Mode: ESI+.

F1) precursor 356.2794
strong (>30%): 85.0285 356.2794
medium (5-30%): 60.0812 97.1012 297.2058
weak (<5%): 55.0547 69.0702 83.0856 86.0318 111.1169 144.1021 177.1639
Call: [M+H]+ of CAR 13:1, C20H37NO4 (rule-based lipid annotation). The chain is known only by its carbons and double bonds. Retention time: 270 s.
Peak assignments: 60.0812: C3H10N+ | 85.0285: C4H5O2+ | 97.1012: C7H13+ | 297.2058: C17H29O4+ (C3H9N lost) | 356.2794: C20H38NO4+ (precursor)

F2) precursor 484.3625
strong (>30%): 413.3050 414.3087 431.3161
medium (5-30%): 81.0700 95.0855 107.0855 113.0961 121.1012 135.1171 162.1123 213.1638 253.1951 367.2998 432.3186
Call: The ion is C27H50NO6+. Likely class: Steroids and steroid derivatives. Confidence 0.99. Retention time: 271 s.
Peak assignments: 81.0700: C6H9+ | 95.0855: C7H11+ | 107.0855: C8H11+ | 113.0961: C7H13O+ | 121.1012: C9H13+ | 135.1171: C10H15+ | 162.1123: C7H16NO3+ | 213.1638: C16H21+ | 253.1951: C19H25+ | 367.2998: C26H39O+ (CH11NO5 lost) | 413.3050: C27H41O3+ (H9NO3 lost) | 431.3161: C27H43O4+ (2 H2O + NH3 lost)

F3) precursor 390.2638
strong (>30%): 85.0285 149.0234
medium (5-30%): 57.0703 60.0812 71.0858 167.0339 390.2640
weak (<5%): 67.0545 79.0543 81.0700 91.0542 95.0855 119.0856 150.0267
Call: The ion is C23H36NO4+. Confidence 0.99. Retention time: 272 s.
Peak assignments: 57.0703: C4H9+ | 60.0812: C3H10N+ | 71.0858: C5H11+ | 79.0543: C6H7+ | 81.0700: C6H9+ | 85.0285: C4H5O2+ | 149.0234: C8H5O3+ | 167.0339: C8H7O4+ | 390.2640: C23H36NO4+ (precursor)

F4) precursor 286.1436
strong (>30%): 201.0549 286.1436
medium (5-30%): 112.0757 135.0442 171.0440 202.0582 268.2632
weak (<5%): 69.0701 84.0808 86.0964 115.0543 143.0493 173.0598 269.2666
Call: [M+H]+, C17H19NO3, c1cc(C=CC=CC(=O)N2CCCCC2)cc2c1OCO2, Piperine [level 2]. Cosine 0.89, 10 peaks. Retention time: 279 s.
Peak assignments: 84.0808: C5H10N+ tetrahydropyridinium (piperidine type) | 86.0964: C5H12N+ (*N1CCCCC1) | 112.0757: C6H10NO+ (*C(=O)N1CCCCC1) | 115.0543: C9H7+ (C8H13NO3 lost) | 135.0442: C8H7O2+ (C9H13NO lost) | 143.0493: C10H7O+ (C7H13NO2 lost) | 171.0440: C11H7O2+ (C6H13NO lost) | 173.0598: C11H9O2+ (*C=CC=Cc1ccc2c(c1)OCO2) | 201.0549: C12H9O3+ (*C(=O)C=CC=Cc1ccc2c(c1)OCO2) | 286.1436: C17H20NO3+ (precursor)

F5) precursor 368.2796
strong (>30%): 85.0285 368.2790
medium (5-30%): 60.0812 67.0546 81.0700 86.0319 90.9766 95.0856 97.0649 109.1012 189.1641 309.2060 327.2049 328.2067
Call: [M+H]+ of CAR 14:2, C21H37NO4 (rule-based lipid annotation). Retention time: 267 s.
Peak assignments: 60.0812: C3H10N+ | 67.0546: C5H7+ | 81.0700: C6H9+ | 85.0285: C4H5O2+ | 95.0856: C7H11+ | 97.0649: C6H9O+ | 109.1012: C8H13+ | 189.1641: C14H21+ (C7H17NO4 lost) | 309.2060: C18H29O4+ (C3H9N lost) | 368.2790: C21H38NO4+ (precursor)

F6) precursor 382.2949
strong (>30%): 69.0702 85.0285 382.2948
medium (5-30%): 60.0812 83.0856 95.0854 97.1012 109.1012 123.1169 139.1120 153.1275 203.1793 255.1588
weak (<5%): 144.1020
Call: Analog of CAR 18:2; mass difference -42.0470, -C3H6. So [M+H]+ of C22H39NO4. Likely change: C3H6 fewer (shorter chain). Treat the relationship as a lead only. Retention time: 272 s.
Peak assignments: 60.0812: C3H10N+ | 69.0702: C5H9+ | 83.0856: C6H11+ | 85.0285: C4H5O2+ | 95.0854: C7H11+ | 97.1012: C7H13+ | 109.1012: C8H13+ | 123.1169: C9H15+ | 144.1020: C7H14NO2+ | 203.1793: C15H23+ (C7H17NO4 lost) | 382.2948: C22H40NO4+ (precursor)

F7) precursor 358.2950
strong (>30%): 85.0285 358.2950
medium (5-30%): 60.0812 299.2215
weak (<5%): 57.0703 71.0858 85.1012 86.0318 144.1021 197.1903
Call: Level 3: CAR 13:0 | C20H39NO4 | [M+H]+. Retention time: 280 s.
Peak assignments: 60.0812: C3H10N+ | 85.0285: C4H5O2+ | 197.1903: C13H25O+ (C7H15NO3 lost) | 299.2215: C17H31O4+ (C3H9N lost) | 358.2950: C20H40NO4+ (precursor)

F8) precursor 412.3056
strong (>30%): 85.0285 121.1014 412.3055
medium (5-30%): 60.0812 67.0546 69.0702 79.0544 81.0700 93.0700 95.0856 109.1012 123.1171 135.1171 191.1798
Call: [M+H]+ of CAR 16:2;O, C23H41NO5 (rule-based lipid annotation). The places of the oxygens and of any double bond are not determined. Retention time: 279 s.
Peak assignments: 60.0812: C3H10N+ | 67.0546: C5H7+ | 69.0702: C5H9+ | 79.0544: C6H7+ | 81.0700: C6H9+ | 85.0285: C4H5O2+ | 93.0700: C7H9+ | 95.0856: C7H11+ | 109.1012: C8H13+ | 121.1014: C9H13+ | 123.1171: C9H15+ | 135.1171: C10H15+ | 191.1798: C14H23+ | 412.3055: C23H42NO5+ (precursor)

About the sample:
Source: Homo sapiens
Acquired on: Q Exactive
Study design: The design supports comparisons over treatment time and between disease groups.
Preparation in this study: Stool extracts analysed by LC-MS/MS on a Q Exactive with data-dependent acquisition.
Sample metadata: clinical group: Crohn's disease; material: feces; time: week 2
Title: Untargeted Metabolomics Samples UCSD
